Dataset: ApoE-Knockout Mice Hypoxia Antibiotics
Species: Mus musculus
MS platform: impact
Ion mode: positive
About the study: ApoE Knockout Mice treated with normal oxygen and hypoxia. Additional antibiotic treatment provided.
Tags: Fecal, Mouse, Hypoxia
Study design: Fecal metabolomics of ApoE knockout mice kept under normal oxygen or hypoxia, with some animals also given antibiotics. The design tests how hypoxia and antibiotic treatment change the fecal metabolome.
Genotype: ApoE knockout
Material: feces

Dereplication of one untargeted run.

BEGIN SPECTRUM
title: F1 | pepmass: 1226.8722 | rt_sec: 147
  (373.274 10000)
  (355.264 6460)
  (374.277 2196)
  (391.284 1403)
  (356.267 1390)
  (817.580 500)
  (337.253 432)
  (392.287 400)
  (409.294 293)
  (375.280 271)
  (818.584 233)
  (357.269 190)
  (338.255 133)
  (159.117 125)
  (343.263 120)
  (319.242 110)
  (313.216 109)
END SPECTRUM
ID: Not annotated.

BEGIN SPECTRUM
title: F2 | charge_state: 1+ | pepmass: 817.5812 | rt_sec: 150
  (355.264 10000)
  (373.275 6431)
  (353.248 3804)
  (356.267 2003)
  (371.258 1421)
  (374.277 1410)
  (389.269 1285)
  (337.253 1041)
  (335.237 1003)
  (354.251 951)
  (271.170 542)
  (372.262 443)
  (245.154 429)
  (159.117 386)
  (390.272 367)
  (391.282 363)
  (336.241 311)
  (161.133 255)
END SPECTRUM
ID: The ion is C48H81O10+. (p = 1.00).
Candidates for C24H40O5 [2M+H]+, with the chance of each: Muricholic acid, CC(CCC(=O)O)C1CCC2C3C(O)C(O)C4CC(O)CCC4(C)C3CCC12C, p=30%; CC(CCC(=O)O)C1CCC2C3C(O)CC4CC(O)CCC4(C)C3C(O)CC12C, p=7%; not listed, p=63%
Assigned peaks: m/z 389.269 C24H37O4+; m/z 373.275 C24H37O3+; m/z 371.258 C24H35O3+; m/z 355.264 C24H35O2+; m/z 353.248 C24H33O2+; m/z 337.253 C24H33O+; m/z 335.237 C24H31O+; m/z 271.170 C18H23O2+; m/z 245.154 C16H21O2+

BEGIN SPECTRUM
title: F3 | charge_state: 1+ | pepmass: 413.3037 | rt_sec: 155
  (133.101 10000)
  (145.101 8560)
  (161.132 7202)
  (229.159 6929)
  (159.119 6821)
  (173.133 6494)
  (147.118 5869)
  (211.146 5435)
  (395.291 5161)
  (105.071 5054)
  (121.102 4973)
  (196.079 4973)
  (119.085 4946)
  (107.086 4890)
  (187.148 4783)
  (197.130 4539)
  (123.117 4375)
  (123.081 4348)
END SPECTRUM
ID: Tentative composition C27H41O3+. (p = 0.76).
Assigned peaks: m/z 229.159 C16H21O+; m/z 187.148 C14H19+; m/z 173.133 C13H17+; m/z 161.132 C12H17+; m/z 147.118 C11H15+; m/z 145.101 C11H13+; m/z 133.101 C10H13+; m/z 123.117 C9H15+; m/z 123.081 C8H11O+; m/z 121.102 C9H13+; m/z 119.085 C9H11+; m/z 107.086 C8H11+; m/z 105.071 C8H9+

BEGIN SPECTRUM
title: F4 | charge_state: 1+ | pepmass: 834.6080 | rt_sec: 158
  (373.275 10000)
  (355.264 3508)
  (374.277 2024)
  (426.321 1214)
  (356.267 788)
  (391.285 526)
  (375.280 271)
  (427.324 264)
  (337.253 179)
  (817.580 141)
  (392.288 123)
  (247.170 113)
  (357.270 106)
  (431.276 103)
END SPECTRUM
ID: The ion is C48H84NO10+. Likely class: Steroids and steroid derivatives. (p = 0.97).
Assigned peaks: m/z 426.321 C24H44NO5+; m/z 391.285 C24H39O4+; m/z 373.275 C24H37O3+; m/z 355.264 C24H35O2+

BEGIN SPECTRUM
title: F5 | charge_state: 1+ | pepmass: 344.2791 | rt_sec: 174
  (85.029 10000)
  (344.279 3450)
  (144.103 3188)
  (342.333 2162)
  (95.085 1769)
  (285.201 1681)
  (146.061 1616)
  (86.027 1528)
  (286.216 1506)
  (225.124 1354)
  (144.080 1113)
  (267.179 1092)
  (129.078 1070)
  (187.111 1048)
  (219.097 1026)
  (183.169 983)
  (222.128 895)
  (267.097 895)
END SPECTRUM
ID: The ion is C19H38NO4+. Likely class: Fatty Acyls. (p = 0.99).
Assigned peaks: m/z 344.279 C19H38NO4+ (precursor); m/z 187.111 C13H15O+; m/z 144.080 C10H10N+; m/z 95.085 C7H11+; m/z 85.029 C4H5O2+

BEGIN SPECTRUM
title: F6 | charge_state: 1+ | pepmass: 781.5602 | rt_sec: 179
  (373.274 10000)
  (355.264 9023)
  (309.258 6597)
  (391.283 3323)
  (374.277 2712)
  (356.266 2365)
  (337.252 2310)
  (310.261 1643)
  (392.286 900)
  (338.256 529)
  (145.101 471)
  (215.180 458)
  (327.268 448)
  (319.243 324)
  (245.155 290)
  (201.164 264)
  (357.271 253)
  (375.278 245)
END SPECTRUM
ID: The ion is C48H77O8+. (p = 1.00).
Assigned peaks: m/z 391.283 C24H39O4+; m/z 373.274 C24H37O3+; m/z 355.264 C24H35O2+; m/z 337.252 C24H33O+; m/z 327.268 C23H35O+; m/z 309.258 C23H33+; m/z 215.180 C16H23+; m/z 145.101 C11H13+

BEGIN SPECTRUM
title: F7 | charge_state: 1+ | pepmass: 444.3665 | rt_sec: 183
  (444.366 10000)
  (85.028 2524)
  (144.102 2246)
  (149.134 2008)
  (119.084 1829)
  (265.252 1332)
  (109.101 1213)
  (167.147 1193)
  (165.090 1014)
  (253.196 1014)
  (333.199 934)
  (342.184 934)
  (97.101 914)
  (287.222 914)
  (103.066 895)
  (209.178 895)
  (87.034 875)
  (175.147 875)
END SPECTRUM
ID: Fragments are those of a acylcarnitine. Mass fits CAR 18:0;O, C25H49NO5, as [M+H]+. The places of the oxygens and of any double bond are not determined.
Assigned peaks: m/z 444.366 C25H50NO5+ (precursor); m/z 287.222 C16H31O4+; m/z 265.252 C18H33O+; m/z 144.102 C7H14NO2+; m/z 109.101 C8H13+; m/z 97.101 C7H13+; m/z 85.028 C4H5O2+

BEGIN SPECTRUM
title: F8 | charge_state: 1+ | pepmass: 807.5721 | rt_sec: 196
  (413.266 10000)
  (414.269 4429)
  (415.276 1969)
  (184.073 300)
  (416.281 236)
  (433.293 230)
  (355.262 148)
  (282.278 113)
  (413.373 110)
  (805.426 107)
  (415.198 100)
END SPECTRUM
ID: The ion is C48H80NaO8+. (p = 0.96).
Candidates for C24H40O4 [2M+Na]+, with the chance of each: ChenoDeoxyCholic acid, CC(CCC(=O)O)C1CCC2C3C(O)CC4CC(O)CCC4(C)C3CCC12C, p=12%; Hyodeoxycholic acid, CC(CCC(=O)O)C1CCC2C3CC(O)C4CC(O)CCC4(C)C3CCC12C, p=9%; CC(CCC(=O)O)C1CCC2C3CCC4CC(O)CCC4(C)C3C(O)CC12C, p=7%; Isodeoxycholic acid, CC(CCC(=O)O)C1CCC2C3C(O)CC4CCCCC4(C)C3CC(O)C12C, p=3%; not listed, p=69%
Assigned peaks: m/z 413.266 C24H38NaO4+

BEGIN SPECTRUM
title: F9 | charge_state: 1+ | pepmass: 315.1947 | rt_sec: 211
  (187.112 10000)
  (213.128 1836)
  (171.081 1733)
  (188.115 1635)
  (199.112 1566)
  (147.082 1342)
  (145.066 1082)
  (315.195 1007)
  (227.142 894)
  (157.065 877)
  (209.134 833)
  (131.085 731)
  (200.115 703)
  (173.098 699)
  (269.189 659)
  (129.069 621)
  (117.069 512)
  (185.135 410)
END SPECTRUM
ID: Neutral formula C20H26O3 ([M+H]+); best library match 1,4a-dimethyl-9-oxo-7-propan-2-yl-3,4,10,10a-tetrahydro-2H-phenanthrene-1-carboxylic acid, SMILES CC(C)c1ccc2c(c1)C(=O)CC1C(C)(C(=O)O)CCCC21C. Regioisomers cannot be ruled out by MS2.
Assigned peaks: m/z 315.195 C20H27O3+ (precursor); m/z 227.142 C16H19O+ (loss of C4H8O2); m/z 213.128 C15H17O+; m/z 209.134 C16H17+; m/z 199.112 C14H15O+; m/z 187.112 C13H15O+; m/z 171.081 C12H11O+; m/z 157.065 C11H9O+; m/z 147.082 C10H11O+; m/z 145.066 C10H9O+; m/z 131.085 C10H11+; m/z 129.069 C10H9+; m/z 117.069 C9H9+

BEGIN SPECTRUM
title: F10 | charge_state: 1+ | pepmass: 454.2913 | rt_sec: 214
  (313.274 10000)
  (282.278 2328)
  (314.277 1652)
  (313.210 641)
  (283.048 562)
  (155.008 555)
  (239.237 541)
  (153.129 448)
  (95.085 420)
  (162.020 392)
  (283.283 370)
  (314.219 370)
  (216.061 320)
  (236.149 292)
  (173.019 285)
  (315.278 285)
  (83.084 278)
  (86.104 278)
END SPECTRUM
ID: LPE 16:0, C21H44NO7P, [M+H]+; lysophosphatidylethanolamine by its class-specific fragments. The spectrum gives chain length, not branching or attachment site.
Assigned peaks: m/z 313.274 C19H37O3+; m/z 282.278 C18H36NO+; m/z 239.237 C16H31O+

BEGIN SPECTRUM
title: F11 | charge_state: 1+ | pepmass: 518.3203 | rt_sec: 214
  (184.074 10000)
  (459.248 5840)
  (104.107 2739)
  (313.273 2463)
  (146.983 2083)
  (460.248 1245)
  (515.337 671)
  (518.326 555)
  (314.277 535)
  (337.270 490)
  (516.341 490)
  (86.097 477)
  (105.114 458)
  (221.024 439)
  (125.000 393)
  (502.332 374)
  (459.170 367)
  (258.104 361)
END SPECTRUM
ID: The ion is C24H50NNaO7P+. (p = 1.00).
Assigned peaks: m/z 518.326 C24H50NNaO7P+ (precursor); m/z 459.248 C21H41NaO7P+ (loss of C3H9N); m/z 337.270 C19H38NaO3+; m/z 313.273 C19H37O3+; m/z 104.107 C5H14NO+; m/z 86.097 C5H12N+

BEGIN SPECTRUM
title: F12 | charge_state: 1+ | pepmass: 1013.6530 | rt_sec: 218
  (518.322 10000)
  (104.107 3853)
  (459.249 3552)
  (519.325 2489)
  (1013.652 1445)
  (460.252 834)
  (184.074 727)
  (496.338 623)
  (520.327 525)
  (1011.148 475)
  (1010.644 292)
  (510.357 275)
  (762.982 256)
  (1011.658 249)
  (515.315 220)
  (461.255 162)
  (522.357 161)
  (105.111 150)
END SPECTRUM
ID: The ion is C48H100N2NaO14P2+. Likely class: Glycerophospholipids. (p = 0.99).
Assigned peaks: m/z 1013.652 C48H100N2NaO14P2+ (precursor); m/z 104.107 C5H14NO+

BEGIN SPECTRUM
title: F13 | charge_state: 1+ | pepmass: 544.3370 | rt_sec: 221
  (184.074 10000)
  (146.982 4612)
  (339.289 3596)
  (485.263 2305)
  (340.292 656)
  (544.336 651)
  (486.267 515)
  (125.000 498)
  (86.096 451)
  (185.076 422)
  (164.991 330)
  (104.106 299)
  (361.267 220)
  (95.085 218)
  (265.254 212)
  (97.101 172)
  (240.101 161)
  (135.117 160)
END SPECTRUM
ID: The ion is C26H52NNaO7P+. Likely class: Glycerophospholipids. (p = 0.95).
Assigned peaks: m/z 544.336 C26H52NNaO7P+ (precursor); m/z 485.263 C23H43NaO7P+ (loss of C3H9N); m/z 146.982 C2H5NaO4P+; m/z 86.096 C5H12N+

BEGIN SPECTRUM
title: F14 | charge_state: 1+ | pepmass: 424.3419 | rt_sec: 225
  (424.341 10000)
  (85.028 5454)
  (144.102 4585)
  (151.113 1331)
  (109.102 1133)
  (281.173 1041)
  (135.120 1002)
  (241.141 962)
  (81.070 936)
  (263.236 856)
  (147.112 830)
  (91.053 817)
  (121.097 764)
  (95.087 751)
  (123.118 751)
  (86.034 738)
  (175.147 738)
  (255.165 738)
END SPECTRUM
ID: CAR 18:2, C25H45NO4, [M+H]+; acylcarnitine by its class-specific fragments. The chain is known only by its carbons and double bonds.
Assigned peaks: m/z 424.341 C25H46NO4+ (precursor); m/z 263.236 C18H31O+; m/z 144.102 C7H14NO2+; m/z 123.118 C9H15+; m/z 109.102 C8H13+; m/z 85.028 C4H5O2+; m/z 81.070 C6H9+

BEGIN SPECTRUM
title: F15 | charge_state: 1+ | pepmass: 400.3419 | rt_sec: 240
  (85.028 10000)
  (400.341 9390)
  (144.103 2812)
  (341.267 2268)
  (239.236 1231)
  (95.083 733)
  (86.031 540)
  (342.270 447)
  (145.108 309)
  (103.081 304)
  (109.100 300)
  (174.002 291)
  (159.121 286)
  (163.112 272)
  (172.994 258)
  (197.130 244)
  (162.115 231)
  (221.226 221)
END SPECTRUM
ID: CAR 16:0, C23H45NO4, [M+H]+; acylcarnitine by its class-specific fragments. Branching and the place of the chain on the backbone are not determined.
Assigned peaks: m/z 400.341 C23H46NO4+ (precursor); m/z 341.267 C20H37O4+ (loss of C3H9N); m/z 239.236 C16H31O+; m/z 144.103 C7H14NO2+; m/z 85.028 C4H5O2+

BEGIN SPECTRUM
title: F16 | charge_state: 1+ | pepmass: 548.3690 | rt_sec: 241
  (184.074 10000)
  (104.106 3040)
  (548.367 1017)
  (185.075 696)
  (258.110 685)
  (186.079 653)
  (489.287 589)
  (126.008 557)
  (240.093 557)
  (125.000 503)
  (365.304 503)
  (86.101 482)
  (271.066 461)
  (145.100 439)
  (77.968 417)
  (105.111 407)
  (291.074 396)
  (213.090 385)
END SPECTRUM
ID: [M+H]+ of LPC 20:2, C28H54NO7P (rule-based lipid annotation).
Assigned peaks: m/z 548.367 C28H55NO7P+ (precursor); m/z 365.304 C23H41O3+; m/z 258.110 C8H21NO6P+; m/z 184.074 C5H15NO4P+; m/z 145.100 C11H13+; m/z 125.000 C2H6O4P+

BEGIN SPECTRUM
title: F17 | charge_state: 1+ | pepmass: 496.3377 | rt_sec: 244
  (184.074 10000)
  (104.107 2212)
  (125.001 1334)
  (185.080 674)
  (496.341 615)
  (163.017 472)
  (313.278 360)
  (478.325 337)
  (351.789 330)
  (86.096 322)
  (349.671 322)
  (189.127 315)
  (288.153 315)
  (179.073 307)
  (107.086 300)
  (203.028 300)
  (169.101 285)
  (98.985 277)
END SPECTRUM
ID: Lipid: LPC 16:0 (C24H50NO7P, [M+H]+). The spectrum gives chain length, not branching or attachment site.
Assigned peaks: m/z 496.341 C24H51NO7P+ (precursor); m/z 184.074 C5H15NO4P+; m/z 125.001 C2H6O4P+; m/z 104.107 C5H14NO+

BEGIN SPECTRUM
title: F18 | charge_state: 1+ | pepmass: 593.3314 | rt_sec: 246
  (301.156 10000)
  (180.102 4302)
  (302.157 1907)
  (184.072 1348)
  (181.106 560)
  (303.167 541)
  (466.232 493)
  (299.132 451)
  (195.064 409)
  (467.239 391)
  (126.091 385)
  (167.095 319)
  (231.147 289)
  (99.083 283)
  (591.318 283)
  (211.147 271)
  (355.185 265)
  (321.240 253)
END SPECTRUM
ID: C33H45N4O6+; most likely C33H44N4O6 as [M+H]+. No structure assigned. Likely class: Tetrapyrroles and derivatives. (p = 0.93).
Candidates for C33H44N4O6 [M+H]+, with the chance of each: Urobilinogen, CCC1=C(C)C(Cc2[nH]c(Cc3[nH]c(CC4NC(=O)C(C)=C4CC)c(C)c3CCC(=O)O)c(CCC(=O)O)c2C)NC1=O, p=45%; not listed, p=55%
Assigned peaks: m/z 466.232 C26H32N3O5+; m/z 303.167 C12H23N4O5+; m/z 301.156 C17H21N2O3+; m/z 184.072 C7H10N3O3+; m/z 180.102 C10H14NO2+

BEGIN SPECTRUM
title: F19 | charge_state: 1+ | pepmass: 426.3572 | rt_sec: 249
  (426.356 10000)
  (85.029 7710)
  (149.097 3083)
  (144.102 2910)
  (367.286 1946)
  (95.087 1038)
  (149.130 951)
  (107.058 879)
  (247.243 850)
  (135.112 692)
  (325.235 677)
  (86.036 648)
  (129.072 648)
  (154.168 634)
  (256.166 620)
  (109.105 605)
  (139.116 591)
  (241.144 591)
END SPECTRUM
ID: acylcarnitine; CAR 18:1; C25H47NO4; [M+H]+. The chain is known only by its carbons and double bonds.
Assigned peaks: m/z 426.356 C25H48NO4+ (precursor); m/z 367.286 C22H39O4+ (loss of C3H9N); m/z 247.243 C18H31+; m/z 241.144 C13H21O4+; m/z 149.097 C10H13O+; m/z 144.102 C7H14NO2+; m/z 95.087 C7H11+; m/z 85.029 C4H5O2+

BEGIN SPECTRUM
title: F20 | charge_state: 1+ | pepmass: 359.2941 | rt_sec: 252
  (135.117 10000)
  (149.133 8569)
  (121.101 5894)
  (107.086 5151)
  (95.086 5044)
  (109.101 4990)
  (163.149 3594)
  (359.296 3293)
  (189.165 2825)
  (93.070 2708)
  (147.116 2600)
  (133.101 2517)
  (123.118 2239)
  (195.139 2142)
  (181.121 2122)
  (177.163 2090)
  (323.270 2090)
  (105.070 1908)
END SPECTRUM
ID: The ion is C24H39O2+. Likely class: Steroids and steroid derivatives. (p = 1.00).
Assigned peaks: m/z 359.296 C24H39O2+ (precursor); m/z 195.139 C12H19O2+; m/z 189.165 C14H21+; m/z 163.149 C12H19+; m/z 149.133 C11H17+; m/z 147.116 C11H15+; m/z 135.117 C10H15+; m/z 133.101 C10H13+; m/z 123.118 C9H15+; m/z 121.101 C9H13+; m/z 109.101 C8H13+; m/z 107.086 C8H11+; m/z 105.070 C8H9+; m/z 95.086 C7H11+; m/z 93.070 C7H9+

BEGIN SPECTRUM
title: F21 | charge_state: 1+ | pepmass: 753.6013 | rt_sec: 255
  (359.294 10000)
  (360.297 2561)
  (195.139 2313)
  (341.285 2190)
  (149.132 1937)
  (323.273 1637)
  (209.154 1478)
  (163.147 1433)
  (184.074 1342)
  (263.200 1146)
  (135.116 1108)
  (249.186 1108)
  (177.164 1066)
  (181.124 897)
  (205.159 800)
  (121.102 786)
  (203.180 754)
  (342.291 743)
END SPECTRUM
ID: The ion is C48H81O6+. Likely class: Steroids and steroid derivatives. (p = 1.00).
Assigned peaks: m/z 359.294 C24H39O2+; m/z 341.285 C24H37O+; m/z 323.273 C24H35+; m/z 263.200 C17H27O2+; m/z 249.186 C16H25O2+; m/z 209.154 C13H21O2+; m/z 205.159 C14H21O+; m/z 203.180 C15H23+; m/z 195.139 C12H19O2+; m/z 184.074 C9H12O4+•; m/z 177.164 C13H21+; m/z 163.147 C12H19+; m/z 149.132 C11H17+; m/z 135.116 C10H15+; m/z 121.102 C9H13+

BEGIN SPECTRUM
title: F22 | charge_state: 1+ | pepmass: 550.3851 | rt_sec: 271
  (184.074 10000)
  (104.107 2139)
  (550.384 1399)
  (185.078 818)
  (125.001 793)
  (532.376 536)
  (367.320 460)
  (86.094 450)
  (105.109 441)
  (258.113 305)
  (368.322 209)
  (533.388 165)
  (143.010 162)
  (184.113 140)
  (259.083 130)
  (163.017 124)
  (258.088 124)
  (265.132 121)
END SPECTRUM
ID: lysophosphatidylcholine; LPC 20:1; C28H56NO7P; [M+H]+. Double-bond position and branching are not determined.
Assigned peaks: m/z 550.384 C28H57NO7P+ (precursor); m/z 532.376 C28H55NO6P+ (loss of H2O); m/z 367.320 C23H43O3+; m/z 184.074 C5H15NO4P+; m/z 104.107 C5H14NO+

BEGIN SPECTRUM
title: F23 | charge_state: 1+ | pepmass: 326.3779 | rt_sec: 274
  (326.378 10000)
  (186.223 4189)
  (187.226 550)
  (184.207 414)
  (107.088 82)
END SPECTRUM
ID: [M]+ of C22H48N: Didecyl-dimethylammonium, CCCCCCCCCC[N+](C)(C)CCCCCCCCCC, or an isomer much like it. Likely class: Organonitrogen compounds. (p = 0.95).
Candidates for C22H48N [M]+, with the chance of each: Didecyl-dimethylammonium, CCCCCCCCCC[N+](C)(C)CCCCCCCCCC, p=48%; not listed, p=52%
Assigned peaks: m/z 326.378 C22H48N+ (precursor); m/z 186.223 C12H28N+; m/z 184.207 C12H26N+

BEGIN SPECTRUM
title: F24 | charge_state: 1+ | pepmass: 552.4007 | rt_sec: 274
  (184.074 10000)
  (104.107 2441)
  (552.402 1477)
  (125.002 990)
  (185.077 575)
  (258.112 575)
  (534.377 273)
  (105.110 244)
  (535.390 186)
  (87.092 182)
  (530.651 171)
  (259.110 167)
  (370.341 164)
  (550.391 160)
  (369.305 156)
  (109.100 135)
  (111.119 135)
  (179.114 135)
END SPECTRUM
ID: Lipid: LPC 20:0 (C28H58NO7P, [M+H]+). The spectrum gives chain length, not branching or attachment site.
Assigned peaks: m/z 552.402 C28H59NO7P+ (precursor); m/z 184.074 C5H15NO4P+; m/z 104.107 C5H14NO+

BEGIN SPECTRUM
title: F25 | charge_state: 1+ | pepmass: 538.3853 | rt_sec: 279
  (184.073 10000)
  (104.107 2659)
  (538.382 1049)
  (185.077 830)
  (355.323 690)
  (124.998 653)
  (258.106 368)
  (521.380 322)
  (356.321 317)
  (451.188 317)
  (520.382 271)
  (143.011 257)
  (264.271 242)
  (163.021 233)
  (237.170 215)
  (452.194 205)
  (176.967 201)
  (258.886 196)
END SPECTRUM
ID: Level 3: LPC 19:0 | C27H56NO7P | [M+H]+.
Assigned peaks: m/z 538.382 C27H57NO7P+ (precursor); m/z 355.323 C22H43O3+; m/z 184.073 C5H15NO4P+; m/z 104.107 C5H14NO+

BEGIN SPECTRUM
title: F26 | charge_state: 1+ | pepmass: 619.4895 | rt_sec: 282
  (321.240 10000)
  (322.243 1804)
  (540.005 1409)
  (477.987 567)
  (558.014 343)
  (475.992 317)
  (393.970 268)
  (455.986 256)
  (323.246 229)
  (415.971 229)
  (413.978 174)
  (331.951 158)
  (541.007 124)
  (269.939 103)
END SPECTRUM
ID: The ion is C36H68NaO6+. (p = 0.90).
Assigned peaks: m/z 321.240 C18H34NaO3+

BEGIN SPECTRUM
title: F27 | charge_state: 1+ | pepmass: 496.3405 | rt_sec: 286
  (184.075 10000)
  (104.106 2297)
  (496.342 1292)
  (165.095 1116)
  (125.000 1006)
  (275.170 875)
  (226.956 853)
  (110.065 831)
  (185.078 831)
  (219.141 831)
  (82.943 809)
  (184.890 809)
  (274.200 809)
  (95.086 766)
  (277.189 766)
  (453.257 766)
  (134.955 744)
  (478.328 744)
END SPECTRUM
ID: Lipid: LPC 16:0 (C24H50NO7P, [M+H]+). Branching and the place of the chain on the backbone are not determined.
Assigned peaks: m/z 496.342 C24H51NO7P+ (precursor); m/z 478.328 C24H49NO6P+ (loss of H2O); m/z 274.200 C14H28NO4+; m/z 184.075 C12H10NO+; m/z 125.000 C2H6O4P+; m/z 95.086 C7H11+

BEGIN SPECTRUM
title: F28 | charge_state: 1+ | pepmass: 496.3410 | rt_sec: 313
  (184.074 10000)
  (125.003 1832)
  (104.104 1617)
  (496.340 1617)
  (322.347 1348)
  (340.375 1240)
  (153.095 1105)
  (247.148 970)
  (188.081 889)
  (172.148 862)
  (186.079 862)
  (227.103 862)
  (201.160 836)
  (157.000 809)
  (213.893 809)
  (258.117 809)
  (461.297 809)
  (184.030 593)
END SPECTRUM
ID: The ion is C24H51NO7P+. (p = 0.96).
Assigned peaks: m/z 496.340 C24H51NO7P+ (precursor); m/z 322.347 C22H44N+; m/z 227.103 C8H20O5P+; m/z 184.074 C5H15NO4P+

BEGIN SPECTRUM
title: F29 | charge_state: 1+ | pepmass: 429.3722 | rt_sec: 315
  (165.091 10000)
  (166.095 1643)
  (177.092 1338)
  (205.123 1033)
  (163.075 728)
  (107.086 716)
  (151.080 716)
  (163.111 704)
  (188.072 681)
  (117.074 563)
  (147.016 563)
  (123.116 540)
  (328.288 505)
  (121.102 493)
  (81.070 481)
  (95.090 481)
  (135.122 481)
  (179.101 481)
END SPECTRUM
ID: The ion is C29H49O2+. (p = 0.99).
Assigned peaks: m/z 205.123 C13H17O2+; m/z 177.092 C11H13O2+; m/z 165.091 C10H13O2+; m/z 163.075 C10H11O2+; m/z 123.116 C9H15+; m/z 121.102 C9H13+; m/z 107.086 C8H11+; m/z 81.070 C6H9+
